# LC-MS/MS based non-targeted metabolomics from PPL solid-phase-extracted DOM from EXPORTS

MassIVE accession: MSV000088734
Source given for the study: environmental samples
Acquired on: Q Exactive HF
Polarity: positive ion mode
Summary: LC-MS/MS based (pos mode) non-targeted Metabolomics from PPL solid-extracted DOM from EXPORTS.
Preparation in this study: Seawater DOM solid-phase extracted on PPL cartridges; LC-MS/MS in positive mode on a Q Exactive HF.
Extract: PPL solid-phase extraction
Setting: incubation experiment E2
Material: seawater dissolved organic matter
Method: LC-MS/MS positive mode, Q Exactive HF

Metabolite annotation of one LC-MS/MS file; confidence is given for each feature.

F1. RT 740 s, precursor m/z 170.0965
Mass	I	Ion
170.0965	100	C12H12N+ (precursor)
153.0696	1	C12H9+ (NH3 lost)
114.1281	4
114.0560	1
105.1138	1
93.0577	12	C6H7N+•
92.0499	14	C6H6N+ (C6H6 lost)
81.9954	1
67.0898	1
Interpretation: Composition C12H12N+; not identified further. Class: Benzene and substituted derivatives.

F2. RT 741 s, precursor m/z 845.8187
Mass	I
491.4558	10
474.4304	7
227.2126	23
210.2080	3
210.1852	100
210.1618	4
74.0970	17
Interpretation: Unknown.

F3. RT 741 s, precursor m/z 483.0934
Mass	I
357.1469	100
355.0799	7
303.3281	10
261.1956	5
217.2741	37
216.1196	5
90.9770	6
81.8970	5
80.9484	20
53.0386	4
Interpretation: Unknown.

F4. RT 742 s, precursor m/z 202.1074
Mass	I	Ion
202.1073	44	C9H16NO4+ (precursor)
130.0864	47	C6H12NO2+ (C3H4O2 lost)
73.0290	100	C3H5O2+
Interpretation: Composition C9H16NO4+; not identified further. Class: Carboxylic acids and derivatives.

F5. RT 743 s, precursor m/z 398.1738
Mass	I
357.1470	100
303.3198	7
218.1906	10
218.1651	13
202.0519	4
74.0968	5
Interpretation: No annotation.

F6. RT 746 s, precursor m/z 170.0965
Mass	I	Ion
170.0965	100	C12H12N+ (precursor)
153.0700	1	C12H9+ (NH3 lost)
114.1278	4
93.0578	11	C6H7N+•
92.0500	13	C6H6N+ (C6H6 lost)
Interpretation: Composition C12H12N+; not identified further. Class: Benzene and substituted derivatives.

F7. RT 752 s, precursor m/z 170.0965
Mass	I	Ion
170.0965	100	C12H12N+ (precursor)
153.0697	1	C12H9+ (NH3 lost)
114.1282	4
97.1020	1
93.0579	13	C6H7N+•
92.0500	11	C6H6N+ (C6H6 lost)
79.8860	1
Interpretation: Composition C12H12N+; not identified further. Class: Benzene and substituted derivatives.

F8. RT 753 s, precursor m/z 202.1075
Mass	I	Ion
202.1074	44	C9H16NO4+ (precursor)
130.0864	46	C6H12NO2+ (C3H4O2 lost)
84.0811	3
73.0290	100	C3H5O2+
Interpretation: Composition C9H16NO4+; not identified further. Class: Carboxylic acids and derivatives.
